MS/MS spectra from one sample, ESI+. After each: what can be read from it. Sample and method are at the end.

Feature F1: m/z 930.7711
- ++++ [> 70 %]: 930.7687 [precursor]
- ++ [10–30 %]: 895.7318 [C57H99O7+ loss of H2O + NH3] 631.4824 601.5161 [C39H69O4+] 633.4999 630.4785 [C38H64NO6+] 603.5249 913.7394 632.4929 [C38H66NO6+]
- + [≤ 10 %]: 613.4793 [C39H65O5+]
Assignment: Ion formula C57H104NO8+; adduct and structure open. Class: Glycerolipids. Confidence 0.92. Elutes at 8.8 min.

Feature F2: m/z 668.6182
- ++++ [> 70 %]: 633.5800 [C41H77O4+ loss of H2O + NH3]
- ++ [10–30 %]: 668.6193 [precursor] 369.3413
- + [≤ 10 %]: 339.2894 [C21H39O3+] 341.3044 [C21H41O3+] 367.3246 313.2754 [C19H37O3+] 395.3487 651.5970 370.3572
Assignment: C41H82NO5+; most likely C41H78O5 as [M+NH4]+. No structure assigned. Class: Glycerolipids. Confidence 0.98. Elutes at 8.9 min.

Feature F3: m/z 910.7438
- ++++ [> 70 %]: 893.7177 [C55H98NaO7+ loss of NH3]
- +++ [30–70 %]: 613.4803 599.4999
- ++ [10–30 %]: 875.7040 575.5002
- + [≤ 10 %]: 277.2159 611.4643 [C37H64NaO5+] 615.4966 549.4816 619.4708
Assignment: Ion formula C55H101NNaO7+; adduct and structure open. Another ion of the same compound would help confirm this. Confidence 0.96. Elutes at 9.0 min.

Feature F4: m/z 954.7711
- ++++ [> 70 %]: 954.7792 [precursor]
- ++ [10–30 %]: 577.5153 919.7334
- + [≤ 10 %]: 937.7508 [C57H102NaO8+ loss of NH3] 603.5306 601.5194 655.4924 [C39H68NaO6+] 637.4812 [C39H66NaO5+] 681.5032 [C41H70NaO6+] 657.5036 [C39H70NaO6+]
Assignment: Ion formula C57H105NNaO8+; adduct and structure open. Another ion of the same compound would help confirm this. Confidence 0.91. Elutes at 9.0 min.

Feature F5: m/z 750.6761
- ++++ [> 70 %]: 397.3808 [C29H49+] 88.1133 709.3737
- +++ [30–70 %]: 369.3493 [C27H45+]
- ++ [10–30 %]: 701.5464
- + [≤ 10 %]: 715.6028 398.3915 333.2049 203.1765 257.2263 [C19H29+]
Assignment: Ion formula C50H88NO3+; adduct and structure open. Class: Steroids and steroid derivatives. Confidence 0.90. Elutes at 9.1 min.

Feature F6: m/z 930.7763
- ++++ [> 70 %]: 930.7731 [precursor]
- +++ [30–70 %]: 631.4904 [C39H67O6+] 603.5314 [C39H71O4+]
- ++ [10–30 %]: 629.4747 [C39H65O6+] 633.5056 [C39H69O6+] 913.7437 [C57H101O8+ loss of NH3] 895.7327 [C57H99O7+ loss of H2O + NH3]
- + [≤ 10 %]: 293.2104 [C18H29O3+] 577.5172 [C37H69O4+] 657.5053 [C41H69O6+]
Assignment: Best ion formula, uncertain: C57H104NO8+. Elutes at 9.1 min.

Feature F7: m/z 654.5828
- ++++ [> 70 %]: 369.3494 [C27H45+]
- ++ [10–30 %]: 637.5539 [C43H73O3+ loss of NH3] 269.2108 [C16H29O3+] 654.5765 [precursor]
- + [≤ 10 %]: 383.3322 [C27H43O+] 251.1986 161.1326 147.1174 243.2106 365.3134
Assignment: C43H76NO3+; most likely C43H72O3 as [M+NH4]+. No structure assigned. Class: Steroids and steroid derivatives. Confidence 0.99. Elutes at 9.3 min.

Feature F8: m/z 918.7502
- ++++ [> 70 %]: 918.7620 [precursor]
- ++ [10–30 %]: 619.5251 [C39H71O5+] 901.7743 369.3503 [C27H45+]
- + [≤ 10 %]: 617.5104 [C39H69O5+] 603.5316 [C39H71O4+] 599.5004 [C39H67O4+] 573.4846 [C37H65O4+] 621.4835 [C41H65O4+] 605.5432
Assignment: Ion formula C59H100NO6+; adduct and structure open. Class: Glycerolipids. Confidence 0.97. Elutes at 9.9 min.

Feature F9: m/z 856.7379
- ++++ [> 70 %]: 856.7337 [precursor]
- ++ [10–30 %]: 599.4998 [C39H67O4+] 559.4663
- + [≤ 10 %]: 561.4858 [C36H65O4+] 839.7078 [C54H95O6+ loss of NH3] 597.4807 557.4491 547.4742 [C35H63O4+] 573.4821 585.4915 [C38H65O4+]
Assignment: Ion formula C54H98NO6+; adduct and structure open. Class: Glycerolipids. Confidence 1.00. Elutes at 10.0 min.

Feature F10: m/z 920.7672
- ++++ [> 70 %]: 920.7648 [precursor]
- ++ [10–30 %]: 601.5152 [C39H69O4+] 903.7354
- + [≤ 10 %]: 599.4991 [C39H67O4+] 623.5000 [C41H67O4+] 621.4840 [C41H65O4+] 575.4993 [C37H67O4+] 619.5231 337.2731 [C21H37O3+] 339.2881 [C21H39O3+]
Assignment: Ion formula C59H102NO6+; adduct and structure open. Class: Glycerolipids. Confidence 1.00. Elutes at 10.1 min.

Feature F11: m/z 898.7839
- ++++ [> 70 %]: 601.5132 898.7764 [precursor] 599.4982 881.7519
- ++ [10–30 %]: 603.5287
- + [≤ 10 %]: 863.7422 [C57H99O5+ loss of H2O + NH3] 625.5138 263.2362 [C18H31O+] 895.8905 597.4833 [C39H65O4+]
Assignment: The ion is best explained as C57H104NO6+. Elutes at 10.3 min.

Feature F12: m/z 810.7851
- ++++ [> 70 %]: 537.5229 [C35H69O3+]
- +++ [30–70 %]: 810.7857 [precursor]
- ++ [10–30 %]: 551.5031 793.7592 [C51H101O5+ loss of NH3]
- + [≤ 10 %]: 565.5488 509.4894 184.0749
Assignment: Best ion formula, uncertain: C51H104NO5+. Elutes at 10.9 min.

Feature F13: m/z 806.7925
- ++++ [> 70 %]: 806.7924 [precursor] 507.5121 [C34H67O2+]
- +++ [30–70 %]: 533.5267 [C36H69O2+]
- ++ [10–30 %]: 505.4963 [C34H65O2+]
- + [≤ 10 %]: 789.7642 [C52H101O4+ loss of NH3] 479.4788 [C32H63O2+] 535.5543 535.5391
Assignment: C52H104NO4+; most likely C52H100O4 as [M+NH4]+. No structure assigned. Class: Fatty Acyls. Confidence 0.94. Elutes at 11.1 min.

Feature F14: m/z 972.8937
- ++++ [> 70 %]: 972.8882 [precursor]
- ++ [10–30 %]: 675.6221 673.6080 [C44H81O4+] 601.5146 [C39H69O4+]
- + [≤ 10 %]: 955.8608 561.4843 [C36H65O4+] 715.6537 699.6224 589.5135 677.6421 [C44H85O4+]
Assignment: Ion formula C62H118NO6+; adduct and structure open. Class: Glycerolipids. Confidence 1.00. Elutes at 11.3 min.

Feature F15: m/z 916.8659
- ++++ [> 70 %]: 619.5998 [C41H79O3+]
- +++ [30–70 %]: 617.5818 529.4598
- ++ [10–30 %]: 899.8221 643.5947 473.3990 [C31H53O3+] 545.4495 621.6141 [C41H81O3+]
- + [≤ 10 %]: 899.8601 601.5053
Assignment: C59H114NO5+; most likely C59H110O5 as [M+NH4]+. No structure assigned. Class: Glycerolipids. Confidence 0.93. Elutes at 11.3 min.

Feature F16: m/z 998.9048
- ++++ [> 70 %]: 998.8990
- ++ [10–30 %]: 701.6386 599.5023 [C39H67O4+] 965.8370
- + [≤ 10 %]: 981.8731 677.6446 [C44H85O4+] 699.6262 [C46H83O4+] 627.5308 [C41H71O4+] 703.6473 370.3553
Assignment: Precursor ion composition C64H120NO6+; no structure assigned. Elutes at 11.4 min.

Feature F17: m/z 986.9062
- ++++ [> 70 %]: 986.9047 [precursor]
- ++ [10–30 %]: 689.6404 [C45H85O4+] 687.6254 [C45H83O4+] 601.5157 [C39H69O4+]
- + [≤ 10 %]: 575.5009 [C37H67O4+] 713.6403 [C47H85O4+] 603.5312 [C39H71O4+] 969.8765 685.6075 715.6550 [C47H87O4+]
Assignment: Ion formula C63H120NO6+; adduct and structure open. Class: Glycerolipids. Confidence 1.00. Elutes at 11.4 min.

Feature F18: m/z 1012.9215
- ++++ [> 70 %]: 1012.9221 [precursor]
- ++ [10–30 %]: 715.6559 [C47H87O4+] 713.6409 [C47H85O4+] 601.5168 [C39H69O4+]
- + [≤ 10 %]: 995.8921 629.5483 [C41H73O4+] 685.6103 [C45H81O4+] 599.4996 [C39H67O4+] 717.6665 711.6266
Assignment: Ion formula C65H122NO6+; adduct and structure open. Class: Glycerolipids. Confidence 1.00. Elutes at 11.4 min.

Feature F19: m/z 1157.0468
- ++++ [> 70 %]: 1157.0356 [precursor]
- ++ [10–30 %]: 857.7573 [C55H101O6+] 883.7738 [C57H103O6+] 603.5309 575.5027
- + [≤ 10 %]: 859.7681 855.7388 [C55H99O6+] 577.5194 1140.0039 601.5107
Assignment: Ion formula C73H138NO8+; adduct and structure open. Class: Glycerolipids. Confidence 0.97. Elutes at 11.4 min.

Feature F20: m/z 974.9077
- ++++ [> 70 %]: 974.9047 [precursor]
- ++ [10–30 %]: 675.6236 [C44H83O4+] 603.5313 [C39H71O4+]
- + [≤ 10 %]: 677.6382 701.6378 673.6081 [C44H81O4+] 563.5010 [C36H67O4+] 687.6235 [C45H83O4+] 591.5294 575.4951
Assignment: Ion formula C62H120NO6+; adduct and structure open. Class: Glycerolipids. Confidence 1.00. Elutes at 11.5 min.

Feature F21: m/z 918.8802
- ++++ [> 70 %]: 918.8746 619.5981 [C41H79O3+]
- +++ [30–70 %]: 645.6134 [C43H81O3+]
- ++ [10–30 %]: 621.6126 901.8478 617.5826 [C41H77O3+] 591.5673 [C39H75O3+] 603.5313
- + [≤ 10 %]: 647.6257 577.5142
Assignment: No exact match. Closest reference: TG 56:2 ([M+NH4]+ 932.8641), shifted by -13.9793 (+H2 -O). Formula C59H112O5, [M+NH4]+. Most simply a carbonyl reduced to CH2, position undetermined. The formula is firmer than the structure. Elutes at 11.5 min.

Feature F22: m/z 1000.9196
- ++++ [> 70 %]: 1000.9196 [precursor]
- ++ [10–30 %]: 703.6522 701.6382
- + [≤ 10 %]: 601.5158 [C39H69O4+] 629.5441 983.8942 [C64H119O6+ loss of NH3] 589.5137 673.6105 [C44H81O4+] 713.6376 617.5464 [C40H73O4+]
Assignment: Ion formula C64H122NO6+; adduct and structure open. Class: Glycerolipids. Confidence 0.96. Elutes at 11.5 min.

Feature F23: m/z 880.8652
- ++++ [> 70 %]: 607.5978 [C40H79O3+]
- ++ [10–30 %]: 579.5610 621.6254 593.5803 621.5965 863.8342
- + [≤ 10 %]: 580.5291 607.6362 [C41H83O2+] 579.5735 [C38H75O3+] 551.5466
Assignment: Ion formula C56H114NO5+; adduct and structure open. Class: Glycerolipids. Confidence 1.00. Elutes at 11.6 min.

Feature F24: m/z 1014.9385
- ++++ [> 70 %]: 1014.9377 [precursor]
- ++ [10–30 %]: 715.6557 [C47H87O4+] 603.5320 [C39H71O4+] 717.6685
- + [≤ 10 %]: 713.6405 [C47H85O4+] 687.6266 [C45H83O4+] 631.5609 997.9105 [C65H121O6+ loss of NH3] 685.6131 [C45H81O4+] 575.5033 [C37H67O4+]
Assignment: Ion formula C65H124NO6+; adduct and structure open. Class: Glycerolipids. Confidence 0.99. Elutes at 11.6 min.

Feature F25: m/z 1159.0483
- ++++ [> 70 %]: 1159.0486 [precursor]
- ++ [10–30 %]: 859.7679 577.5132 857.7592 [C55H101O6+] 885.7833
- + [≤ 10 %]: 605.5427 1142.0437 831.7770 [C54H103O5+] 579.5288 575.4980
Assignment: Ion formula C73H140NO8+; adduct and structure open. Class: Glycerolipids. Confidence 0.97. Elutes at 11.6 min.

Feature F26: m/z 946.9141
- ++++ [> 70 %]: 946.9149 [precursor] 647.6294 [C43H83O3+]
- +++ [30–70 %]: 673.6464 [C45H85O3+]
- ++ [10–30 %]: 929.8862 [C61H117O5+ loss of NH3] 645.6135 [C43H81O3+] 649.6454
- + [≤ 10 %]: 619.6012 [C41H79O3+] 577.5187 [C37H69O4+] 563.5435 605.5485
Assignment: [M+NH4]+ of C61H116O5. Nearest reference: TG O-58:2; the fit is partial. Belongs to ether triacylglycerol. Elutes at 11.8 min.

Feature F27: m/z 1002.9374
- ++++ [> 70 %]: 1002.9363 [precursor]
- ++ [10–30 %]: 703.6562 [C46H87O4+] 603.5312 [C39H71O4+]
- + [≤ 10 %]: 705.6716 [C46H89O4+] 701.6379 729.6743 [C48H89O4+] 715.6614 [C47H87O4+] 631.5630 [C41H75O4+] 589.5162 [C38H69O4+] 575.5028 [C37H67O4+]
Assignment: Ion formula C64H124NO6+; adduct and structure open. Class: Glycerolipids. Confidence 0.99. Elutes at 11.8 min.

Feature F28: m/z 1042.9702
- ++++ [> 70 %]: 1042.9719 [precursor]
- ++ [10–30 %]: 745.7043 [C49H93O4+] 743.6906 [C49H91O4+]
- + [≤ 10 %]: 659.5932 [C43H79O4+] 631.5617 [C41H75O4+] 575.5010 [C37H67O4+] 769.7041 [C51H93O4+] 715.6558 [C47H87O4+] 687.6302 [C45H83O4+] 603.5328 [C39H71O4+]
Assignment: Best ion formula, uncertain: C67H128NO6+. Elutes at 11.9 min.

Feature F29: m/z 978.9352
- ++++ [> 70 %]: 978.9334 [precursor]
- ++ [10–30 %]: 705.6718 [C46H89O4+] 677.6401 [C44H85O4+]
- + [≤ 10 %]: 579.5312 [C37H71O4+] 691.6581 [C45H87O4+] 593.5497 [C38H73O4+] 607.5629 [C39H75O4+] 649.6093 [C42H81O4+] 565.5170 [C36H69O4+] 621.5791 [C40H77O4+]
Assignment: Lipid: TG 59:0 (C62H120O6, [M+NH4]+). Elutes at 12.0 min.

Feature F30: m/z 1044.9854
- ++++ [> 70 %]: 1044.9829 [precursor]
- ++ [10–30 %]: 661.6093 [C43H81O4+] 771.7178 [C51H95O4+] 745.7034 [C49H93O4+]
- + [≤ 10 %]: 633.5775 [C41H77O4+] 689.6391 [C45H85O4+] 577.5153 [C37H69O4+] 687.6246 [C45H83O4+] 717.6722 [C47H89O4+] 605.5460 [C39H73O4+]
Assignment: Best ion formula, uncertain: C67H130NO6+. Elutes at 12.2 min.

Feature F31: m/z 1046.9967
- ++++ [> 70 %]: 1046.9999 [precursor]
- ++ [10–30 %]: 773.7340 [C51H97O4+] 661.6100 [C43H81O4+]
- + [≤ 10 %]: 663.6251 [C43H83O4+] 689.6403 [C45H85O4+] 745.7045 [C49H93O4+] 635.5933 [C41H79O4+] 747.7149 633.5814 [C41H77O4+] 579.5322 [C37H71O4+]
Assignment: Best ion formula, uncertain: C67H132NO6+. Elutes at 12.6 min.

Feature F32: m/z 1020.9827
- ++++ [> 70 %]: 1020.9853 [precursor]
- ++ [10–30 %]: 747.7192 [C49H95O4+] 719.6859 [C47H91O4+] 663.6229 635.5948 [C41H79O4+]
- + [≤ 10 %]: 607.5625 [C39H75O4+] 691.6589 [C45H87O4+] 551.4996 579.5329 [C37H71O4+] 649.6117 [C42H81O4+]
Assignment: Lipid: TG 62:0 (C65H126O6, [M+NH4]+). Elutes at 12.6 min.

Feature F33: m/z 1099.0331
- ++++ [> 70 %]: 1099.0281 [precursor]
- ++ [10–30 %]: 801.7656 [C53H101O4+] 799.7493 [C53H99O4+]
- + [≤ 10 %]: 603.5335 825.7642 [C55H101O4+] 575.5002 1082.0070 [C71H133O6+ loss of NH3] 797.7321 713.6375 687.6265 [C45H83O4+]
Assignment: Ion formula C71H136NO6+; adduct and structure open. Class: Glycerolipids. Confidence 0.99. Elutes at 12.8 min.

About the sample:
Organism: Rattus norvegicus
Treatment: caloric restriction 40%
Genotype: high capacity runner
Time: 52 weeks of diet
Material: plasma
Feeding state: Fed
Method: reversed phase LC-QTOF
Data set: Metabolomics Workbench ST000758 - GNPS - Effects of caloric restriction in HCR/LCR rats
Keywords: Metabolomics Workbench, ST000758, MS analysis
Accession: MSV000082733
